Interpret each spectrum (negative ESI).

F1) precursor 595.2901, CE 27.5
**Weak** 171.0059 [C3H8O6P-] / 280.2367
**Medium** 96.9686 / 223.0013 [C6H8O7P-] / 241.0121 [C6H10O8P-] / 315.0493 [C9H16O10P-]
**Strong** 78.9579 / 152.9952 [C3H6O5P-] / 279.2335 [C18H31O2-] / 595.2902 [C27H48O12P- precursor]
-> Fragments are those of a lysophosphatidylinositol. Mass fits LPI 18:2, C27H49O12P, as [M-H]-.

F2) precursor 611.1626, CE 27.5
**Medium** 139.0031 / 284.0331 [C15H8O6-•] / 459.1159 [C19H23O13-]
**Strong** 125.0237 [C6H5O3-] / 151.0031 / 151.0396 [C8H7O3-] / 177.0190 [C9H5O4-] / 285.0409 [C15H9O6-] / 593.1528 [C27H29O15- (H2O lost)] / 611.1623 [C27H31O16- precursor]
-> The ion is C27H31O16-.

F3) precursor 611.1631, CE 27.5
**Medium** 107.0129 / 119.0494 [C8H7O-] / 284.0333 [C15H8O6-•]
**Strong** 125.0237 [C6H5O3-] / 151.0032 / 151.0395 [C8H7O3-] / 177.0190 [C9H5O4-] / 285.0409 [C15H9O6-] / 593.1527 [C27H29O15- (H2O lost)] / 611.1619 [C27H31O16- precursor]
-> Ion C27H31O16-, likely [M-H]- of C27H32O16; structure open.

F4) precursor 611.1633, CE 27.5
**Weak** 83.0129 / 151.0032 / 153.0189 [C7H5O4-] / 450.1122 / 487.1100 [C20H23O14-] / 583.1680 [C26H31O15- (CO lost)]
**Medium** 57.0334 / 611.1623 [C27H31O16- precursor]
**Strong** 125.0237 [C6H5O3-] / 449.1099 [C21H21O11-]
-> Ion C27H31O16-, likely [M-H]- of C27H32O16; structure open.

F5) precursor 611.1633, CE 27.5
**Weak** 125.0237 [C6H5O3-] / 284.0332 / 287.0569 [C15H11O6-]
**Medium** 65.0021 / 107.0130 / 299.0567 [C16H11O6-] / 475.1100 [C19H23O14-]
**Strong** 135.0445 [C8H7O2-] / 151.0031 / 611.1637 [C27H31O16- precursor]
-> Ion C27H31O16-, likely [M-H]- of C27H32O16; structure open. Likely class: Flavonoids.
Possible structures for C27H32O16 [M-H]- (probability): eriodictoyl-7-O-sophoroside, O=C1CC(c2ccc(O)c(O)c2)Oc2cc(OC3OC(CO)C(O)C(O)C3OC3OC(CO)C(O)C(O)C3O)cc(O)c21 0.05; O=C1CC(c2ccc(O)c(OC3OC(CO)C(O)C(O)C3O)c2)Oc2cc(OC3OC(CO)C(O)C(O)C3O)cc(O)c21 (in silico) 0.05; O=C1CC(c2ccc(OC3OC(CO)C(O)C(O)C3O)c(O)c2)Oc2cc(OC3OC(CO)C(O)C(O)C3O)cc(O)c21 0.04; something else 0.86

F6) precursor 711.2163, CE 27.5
**Weak** 83.0128 / 116.9277 / 125.0237 [C6H5O3-] / 177.0191 [C9H5O4-]
**Medium** 65.0021 / 107.0129 / 119.0495 [C8H7O-]
**Strong** 151.0031 / 271.0617 [C15H11O5-] / 711.2149 [C32H39O18- precursor]
-> Ion C32H39O18-, likely [M-H]- of C32H40O18; structure open.

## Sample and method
Source given for the study: Ormosia hosiei
MS platform: Q Exactive
Title: Reference metabolome of Ormosia hosiei, several tissues, redundant spectra removed
